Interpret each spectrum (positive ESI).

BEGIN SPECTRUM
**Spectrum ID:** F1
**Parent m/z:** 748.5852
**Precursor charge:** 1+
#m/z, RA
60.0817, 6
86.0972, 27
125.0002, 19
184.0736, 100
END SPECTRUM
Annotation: Lipid: PC 33:0 (C41H82NO8P, [M+H]+). tR 5.9 min. Collision energy 40.
Peak assignments: 60.0817 C3H10N+; 86.0972 C5H12N+; 125.0002 C2H6O4P+; 184.0736 C5H15NO4P+

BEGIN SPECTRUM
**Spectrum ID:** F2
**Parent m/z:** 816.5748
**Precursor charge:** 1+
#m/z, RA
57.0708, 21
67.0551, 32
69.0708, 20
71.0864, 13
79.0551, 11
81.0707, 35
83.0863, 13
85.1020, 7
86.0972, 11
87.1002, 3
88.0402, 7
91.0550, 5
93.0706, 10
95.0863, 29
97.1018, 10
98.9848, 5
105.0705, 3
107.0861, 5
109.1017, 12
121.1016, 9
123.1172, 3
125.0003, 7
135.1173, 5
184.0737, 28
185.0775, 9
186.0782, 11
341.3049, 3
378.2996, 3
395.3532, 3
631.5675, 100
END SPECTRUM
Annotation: Lipid: PS 38:2 (C44H82NO10P, [M+H]+). Only the total of carbons and double bonds is known. tR 5.9 min. Collision energy 40.
Peak assignments: 57.0708 C4H9+; 67.0551 C5H7+; 69.0708 C5H9+; 71.0864 C5H11+; 79.0551 C6H7+; 81.0707 C6H9+; 83.0863 C6H11+; 85.1020 C6H13+; 88.0402 C3H6NO2+; 91.0550 C7H7+; 93.0706 C7H9+; 95.0863 C7H11+; 97.1018 C7H13+; 98.9848 H4O4P+; 107.0861 C8H11+; 109.1017 C8H13+; 121.1016 C9H13+; 135.1173 C10H15+; 186.0782 C8H12NO4+

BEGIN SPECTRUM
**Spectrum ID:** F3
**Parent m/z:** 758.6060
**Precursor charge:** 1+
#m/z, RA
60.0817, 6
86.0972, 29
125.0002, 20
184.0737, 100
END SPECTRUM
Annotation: Ion formula C43H85NO7P+; adduct and structure open. Likely class: Glycerophospholipids. tR 5.9 min. Collision energy 40.
Peak assignments: 60.0817 C3H10N+; 86.0972 C5H12N+; 125.0002 C2H6O4P+; 184.0737 C5H15NO4P+

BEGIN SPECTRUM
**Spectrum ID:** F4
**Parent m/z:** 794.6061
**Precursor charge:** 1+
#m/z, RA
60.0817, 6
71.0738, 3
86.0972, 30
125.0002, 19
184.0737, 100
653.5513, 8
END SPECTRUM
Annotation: Lipid: PC O-38:5 (C46H84NO7P, [M+H]+). tR 5.9 min. Collision energy 40.
Peak assignments: 60.0817 C3H10N+; 86.0972 C5H12N+; 125.0002 C2H6O4P+; 184.0737 C5H15NO4P+; 653.5513 C36H78O7P+

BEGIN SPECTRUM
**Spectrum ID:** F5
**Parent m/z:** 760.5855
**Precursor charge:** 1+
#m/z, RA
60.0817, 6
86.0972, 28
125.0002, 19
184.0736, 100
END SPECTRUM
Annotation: Lipid: PC 34:1 (C42H82NO8P, [M+H]+). tR 5.9 min. Collision energy 40.
Peak assignments: 60.0817 C3H10N+; 86.0972 C5H12N+; 125.0002 C2H6O4P+; 184.0736 C5H15NO4P+

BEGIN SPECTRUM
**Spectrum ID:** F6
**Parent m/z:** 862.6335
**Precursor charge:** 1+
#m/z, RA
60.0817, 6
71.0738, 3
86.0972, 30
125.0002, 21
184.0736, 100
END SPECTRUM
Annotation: Lipid: PC 42:6 (C50H88NO8P, [M+H]+). Only the total of carbons and double bonds is known. tR 5.9 min. Collision energy 40.
Peak assignments: 60.0817 C3H10N+; 86.0972 C5H12N+; 125.0002 C2H6O4P+; 184.0736 C5H15NO4P+

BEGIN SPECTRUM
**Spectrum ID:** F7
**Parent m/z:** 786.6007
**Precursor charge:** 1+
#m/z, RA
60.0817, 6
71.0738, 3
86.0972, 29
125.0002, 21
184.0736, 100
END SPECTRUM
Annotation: [M+H]+ of PC 36:2, C44H84NO8P (rule-based lipid annotation). tR 5.9 min. Collision energy 40.
Peak assignments: 60.0817 C3H10N+; 86.0972 C5H12N+; 125.0002 C2H6O4P+; 184.0736 C5H15NO4P+

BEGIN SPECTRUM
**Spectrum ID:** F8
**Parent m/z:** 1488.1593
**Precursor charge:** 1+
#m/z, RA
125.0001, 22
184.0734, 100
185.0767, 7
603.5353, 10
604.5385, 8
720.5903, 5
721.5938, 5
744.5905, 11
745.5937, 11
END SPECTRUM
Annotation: Unknown. tR 5.9 min. Collision energy 40.

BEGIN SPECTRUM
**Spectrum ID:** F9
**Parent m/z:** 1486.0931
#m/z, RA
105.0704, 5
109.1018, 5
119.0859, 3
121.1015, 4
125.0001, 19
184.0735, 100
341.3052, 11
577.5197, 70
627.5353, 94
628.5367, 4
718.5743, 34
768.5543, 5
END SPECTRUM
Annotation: Unassigned. tR 5.9 min. Collision energy 40.

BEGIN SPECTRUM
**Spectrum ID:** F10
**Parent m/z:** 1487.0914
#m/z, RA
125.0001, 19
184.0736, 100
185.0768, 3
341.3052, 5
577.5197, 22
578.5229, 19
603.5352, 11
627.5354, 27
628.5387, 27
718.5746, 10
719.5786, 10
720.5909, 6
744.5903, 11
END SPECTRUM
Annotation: Not annotated. tR 5.9 min. Collision energy 40.

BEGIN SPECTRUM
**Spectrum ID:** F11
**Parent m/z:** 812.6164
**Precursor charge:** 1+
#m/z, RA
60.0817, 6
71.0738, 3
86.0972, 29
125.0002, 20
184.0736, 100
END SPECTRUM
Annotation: [M+H]+ of PC 38:3, C46H86NO8P (rule-based lipid annotation). tR 5.9 min. Collision energy 40.
Peak assignments: 60.0817 C3H10N+; 86.0972 C5H12N+; 125.0002 C2H6O4P+; 184.0736 C5H15NO4P+

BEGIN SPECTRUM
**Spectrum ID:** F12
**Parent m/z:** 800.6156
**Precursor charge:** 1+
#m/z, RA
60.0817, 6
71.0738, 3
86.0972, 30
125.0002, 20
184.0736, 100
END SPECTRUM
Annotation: Ion formula C45H87NO8P+; adduct and structure open. Likely class: Glycerophospholipids. tR 5.9 min. Collision energy 40.
Peak assignments: 60.0817 C3H10N+; 86.0972 C5H12N+; 125.0002 C2H6O4P+; 184.0736 C5H15NO4P+

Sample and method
Organism or sample type: Homo sapiens; Rickettsia parkeri
Instrument: Thermo Q Exactive HF hybrid Orbitrap
Time: 4 days
Treatment: Rickettsia parkeri infection
Material: A549 cells
Strain: A549
Project: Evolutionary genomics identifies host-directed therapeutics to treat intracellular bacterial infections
